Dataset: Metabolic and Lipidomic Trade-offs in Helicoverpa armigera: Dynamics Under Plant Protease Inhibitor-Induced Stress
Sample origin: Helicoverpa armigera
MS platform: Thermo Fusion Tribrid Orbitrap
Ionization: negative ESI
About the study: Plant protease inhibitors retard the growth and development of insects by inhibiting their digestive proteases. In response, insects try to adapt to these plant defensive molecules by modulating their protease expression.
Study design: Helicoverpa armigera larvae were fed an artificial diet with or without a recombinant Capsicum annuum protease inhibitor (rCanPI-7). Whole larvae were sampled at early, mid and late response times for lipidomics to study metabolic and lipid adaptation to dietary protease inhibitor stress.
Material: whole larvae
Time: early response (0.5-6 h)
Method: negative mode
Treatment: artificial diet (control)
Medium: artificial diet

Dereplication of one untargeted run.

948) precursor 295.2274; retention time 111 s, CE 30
141.128 / 1%, 157.086 / 1%, 169.123 / 1%, 183.139 / 1%, 195.138 / 2% [C12H19O2-], 209.154 / 12% [C13H21O2- (C5H10O lost)], 233.191 / 1%, 235.206 / 1%, 237.186 / 1% [C15H25O2- (C3H6O lost)], 249.222 / 1%, 251.201 / 20% [C16H27O2- (C2H4O lost)], 277.217 / 29% [C18H29O2- (H2O lost)], 293.212 / 1%, 295.227 / 100% [precursor]
Call: Ion formula C18H31O3-; adduct and structure open. Estimated probability 1.00.

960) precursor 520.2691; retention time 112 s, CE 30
152.996 / 100% [C3H6O5P-], 171.006 / 6% [C3H8O6P-], 433.236 / 22% [C21H38O7P- (C3H5NO2 lost)]
Call: Ion formula C24H43NO9P-; adduct and structure open. Estimated probability 1.00.

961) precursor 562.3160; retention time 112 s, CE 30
224.069 / 4%, 242.080 / 3%, 277.217 / 100% [C18H29O2-], 502.293 / 13% [C25H45NO7P- (C2H4O2 lost)]
Call: Level 3: LPC 18:3 | C26H48NO7P | [M+HCOO]-.

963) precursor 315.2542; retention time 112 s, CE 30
127.113 / 1% [C8H15O-], 141.128 / 2% [C9H17O-], 143.107 / 1%, 155.108 / 1% [C9H15O2-], 157.123 / 1%, 171.102 / 1% [C9H15O3-], 171.139 / 1% [C10H19O2-], 201.113 / 1% [C10H17O4-], 269.248 / 1%, 279.233 / 2% [C18H31O2- (2 H2O lost)], 295.228 / 1%, 297.243 / 16% [C18H33O3- (H2O lost)], 313.238 / 7%, 315.254 / 100% [precursor]
Call: [M-H]- of 9,10-Dihydroxystearic acid (C18H36O4); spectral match. CCCCCCCCC(O)C(O)CCCCCCCC(=O)O The spectrum does not place double bonds or branches.

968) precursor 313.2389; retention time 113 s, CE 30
75.008 / 2% [C2H3O3-], 99.081 / 3% [C6H11O-], 125.097 / 2% [C8H13O-], 127.112 / 2% [C8H15O-], 129.092 / 6% [C7H13O2-], 141.092 / 1%, 141.128 / 3% [C9H17O-], 155.107 / 3% [C9H15O2-], 159.972 / 4%, 171.102 / 16% [C9H15O3-], 183.139 / 15% [C11H19O2-], 185.118 / 1%, 195.139 / 3% [C12H19O2-], 199.097 / 1% [C10H15O4-], 199.134 / 2% [C11H19O3-], 201.113 / 36% [C10H17O4-], 255.233 / 2% [C16H31O2- (C2H2O2 lost)], 277.217 / 10% [C18H29O2- (2 H2O lost)], 283.227 / 1%, 295.227 / 13% [C18H31O3- (H2O lost)], 311.222 / 3%, 313.238 / 100% [precursor]
Call: Ion formula C18H33O4-; adduct and structure open. Estimated probability 1.00.

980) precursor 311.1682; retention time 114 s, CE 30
139.112 / 1% [C9H15O-], 146.960 / 1%, 171.102 / 2% [C9H15O3-], 174.956 / 1%, 183.012 / 4% [C8H7O3S-], 184.020 / 2% [C8H8O3S-•], 185.118 / 1% [C10H17O3-], 211.133 / 1% [C12H19O3-], 293.212 / 2%, 311.168 / 100% [precursor]
Call: C17H27O3S-; most likely C17H28O3S as [M-H]-. No structure assigned. Estimated probability 0.97.
Candidates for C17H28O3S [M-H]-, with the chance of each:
- 4-undecan-2-ylbenzenesulfonic acid, CCCCCCCCCC(C)c1ccc(S(=O)(=O)O)cc1 8%
- 4-undecan-3-ylbenzenesulfonic acid, CCCCCCCCC(CC)c1ccc(S(=O)(=O)O)cc1 6%
- something else 86%

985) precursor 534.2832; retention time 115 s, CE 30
152.995 / 29%, 277.217 / 11% [C18H29O2-], 278.221 / 4%, 279.233 / 100% [C18H31O2-], 433.236 / 6%, 504.273 / 12% [C22H44NNaO8P- (CH2O lost)]
Call: Ion formula C23H46NNaO9P-; adduct and structure open. This ion alone may not settle the call. Estimated probability 0.98.

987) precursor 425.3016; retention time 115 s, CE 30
79.991 / 6%, 127.051 / 98% [C5H7N2O2-], 128.035 / 12% [C5H6NO3-], 145.062 / 77% [C5H9N2O3-], 154.062 / 12%, 197.790 / 7%, 227.201 / 21% [C14H27O2-], 228.205 / 65%, 232.224 / 8%, 250.264 / 7%, 337.308 / 7%, 345.291 / 21% [C22H37N2O- (CH4O4 lost)], 363.301 / 24% [C22H39N2O2- (CH2O3 lost)], 379.180 / 8%, 407.293 / 11% [C23H39N2O4- (H2O lost)], 418.337 / 6%, 425.301 / 100% [precursor]
Call: C23H41N2O5-; most likely C23H42N2O5 as [M-H]-. No structure assigned. Estimated probability 0.98.
Candidates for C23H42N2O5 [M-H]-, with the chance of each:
- CCCCCCCCC1OC1CCCCCCCC(=O)NC(CCC(N)=O)C(=O)O (in silico) 6%
- something else 94%

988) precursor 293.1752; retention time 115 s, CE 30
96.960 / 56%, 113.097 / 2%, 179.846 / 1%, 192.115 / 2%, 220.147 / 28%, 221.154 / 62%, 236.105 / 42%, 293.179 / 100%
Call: No confident match or formula.

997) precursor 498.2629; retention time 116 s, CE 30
121.146 / 8%, 196.038 / 25% [C5H11NO5P-], 203.180 / 11% [C15H23-], 214.048 / 12% [C5H13NO6P-], 216.205 / 9%, 245.882 / 8%, 257.227 / 46% [C19H29-], 274.030 / 8%, 301.217 / 100% [C20H29O2-], 465.018 / 7%
Call: [M-H]- of LPE 20:5, C25H42NO7P (rule-based lipid annotation).

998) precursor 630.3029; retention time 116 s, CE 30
83.998 / 4%, 101.032 / 4%, 112.985 / 100% [C2H2NaO4-], 126.978 / 4%, 237.171 / 4% [C11H25O5-], 277.218 / 11% [C18H29O2-], 279.234 / 5% [C18H31O2-], 428.081 / 4%, 508.557 / 4%, 529.291 / 4%, 597.749 / 5%, 601.130 / 5%
Call: Ion formula C28H50NNaO11P-; adduct and structure open. This ion alone may not settle the call. Estimated probability 0.98.

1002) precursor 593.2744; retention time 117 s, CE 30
115.027 / 7%, 142.175 / 6%, 152.996 / 89% [C3H6O5P-], 223.001 / 12% [C6H8O7P-], 228.956 / 7%, 241.011 / 37% [C6H10O8P-], 257.310 / 6%, 277.217 / 100% [C18H29O2-], 285.848 / 7%, 300.902 / 7%, 315.049 / 48% [C9H16O10P-], 326.253 / 6%, 341.688 / 6%, 378.431 / 7%, 593.272 / 53% [precursor]
Call: Fragments are those of a lysophosphatidylinositol. Mass fits LPI 18:3, C27H47O12P, as [M-H]-.

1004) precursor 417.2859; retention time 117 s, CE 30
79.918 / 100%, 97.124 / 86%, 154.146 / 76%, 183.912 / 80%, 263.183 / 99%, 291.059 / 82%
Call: No confident match or formula.

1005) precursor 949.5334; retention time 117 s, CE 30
166.918 / 6%, 214.158 / 6%, 276.336 / 5%, 277.217 / 100% [C18H29O2-], 288.769 / 6%, 408.972 / 7%, 474.262 / 27% [C23H41NO7P-], 695.703 / 6%
Call: Ion formula C46H83N2O14P2-; adduct and structure open. This ion alone may not settle the call. Estimated probability 0.98.

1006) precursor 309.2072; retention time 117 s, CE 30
96.960 / 20%, 99.008 / 22% [C4H3O3-], 137.097 / 42% [C9H13O-], 148.807 / 29%, 148.816 / 45%, 148.826 / 66%, 148.837 / 86%, 148.846 / 46%, 148.856 / 25%, 148.875 / 21%, 152.084 / 38% [C9H12O2-•], 155.108 / 37% [C9H15O2-], 165.128 / 26% [C11H17O-], 171.102 / 67% [C9H15O3-], 193.159 / 25% [C13H21O-], 209.118 / 39% [C12H17O3-], 209.154 / 30% [C13H21O2-], 247.206 / 41% [C17H27O- (CH2O3 lost)], 262.837 / 24%, 265.217 / 26% [C17H29O2- (CO2 lost)], 291.196 / 100% [C18H27O3- (H2O lost)], 309.206 / 43% [precursor]
Call: Ion formula C18H29O4-; adduct and structure open. Likely class: Fatty Acyls. Estimated probability 1.00.

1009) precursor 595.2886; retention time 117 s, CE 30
152.996 / 83% [C3H6O5P-], 171.006 / 3%, 223.001 / 9% [C6H8O7P-], 241.012 / 43% [C6H10O8P-], 259.022 / 2%, 279.233 / 100% [C18H31O2-], 315.048 / 39% [C9H16O10P-], 333.059 / 2%, 415.225 / 5% [C21H36O6P-], 595.289 / 82% [precursor]
Call: Fragments are those of a lysophosphatidylinositol. Mass fits LPI 18:2, C27H49O12P, as [M-H]-.

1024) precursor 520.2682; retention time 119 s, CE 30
152.996 / 100% [C3H6O5P-], 171.006 / 5% [C3H8O6P-], 433.236 / 23% [C21H38O7P- (C3H5NO2 lost)]
Call: Ion formula C24H43NO9P-; adduct and structure open. Estimated probability 1.00.

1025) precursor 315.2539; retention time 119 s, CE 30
127.112 / 1% [C8H15O-], 141.128 / 2% [C9H17O-], 143.107 / 1%, 155.107 / 1% [C9H15O2-], 157.123 / 1%, 171.102 / 2% [C9H15O3-], 171.139 / 1% [C10H19O2-], 201.113 / 1% [C10H17O4-], 279.233 / 2% [C18H31O2- (2 H2O lost)], 297.243 / 18% [C18H33O3- (H2O lost)], 313.238 / 7%, 315.254 / 100% [precursor]
Call: [M-H]-, C18H36O4, CCCCCCCCC(O)C(O)CCCCCCCC(=O)O, 9,10-Dihydroxystearic acid [level 2] In shorthand, FA 18:0;O2. The spectrum does not place double bonds or branches.

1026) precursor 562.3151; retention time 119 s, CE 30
152.996 / 3%, 224.069 / 4%, 242.080 / 3%, 277.217 / 100% [C18H29O2-], 279.232 / 2%, 502.293 / 12% [C25H45NO7P- (C2H4O2 lost)]
Call: lysophosphatidylcholine; LPC 18:3; C26H48NO7P; [M+HCOO]-.

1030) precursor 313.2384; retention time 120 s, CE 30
75.008 / 5% [C2H3O3-], 99.081 / 3% [C6H11O-], 113.097 / 2% [C7H13O-], 125.097 / 3% [C8H13O-], 127.112 / 2% [C8H15O-], 129.091 / 6% [C7H13O2-], 141.092 / 2% [C8H13O2-], 155.107 / 2% [C9H15O2-], 159.972 / 2%, 171.102 / 10% [C9H15O3-], 183.139 / 17% [C11H19O2-], 195.139 / 4% [C12H19O2-], 199.134 / 3% [C11H19O3-], 201.113 / 34% [C10H17O4-], 213.149 / 2% [C12H21O3-], 242.148 / 2%, 255.233 / 4% [C16H31O2- (C2H2O2 lost)], 277.217 / 9% [C18H29O2- (2 H2O lost)], 283.999 / 2%, 295.228 / 14% [C18H31O3- (H2O lost)], 311.223 / 5%, 313.238 / 100% [precursor]
Call: C18H33O4-; most likely C18H34O4 as [M-H]-. No structure assigned. Estimated probability 0.98.
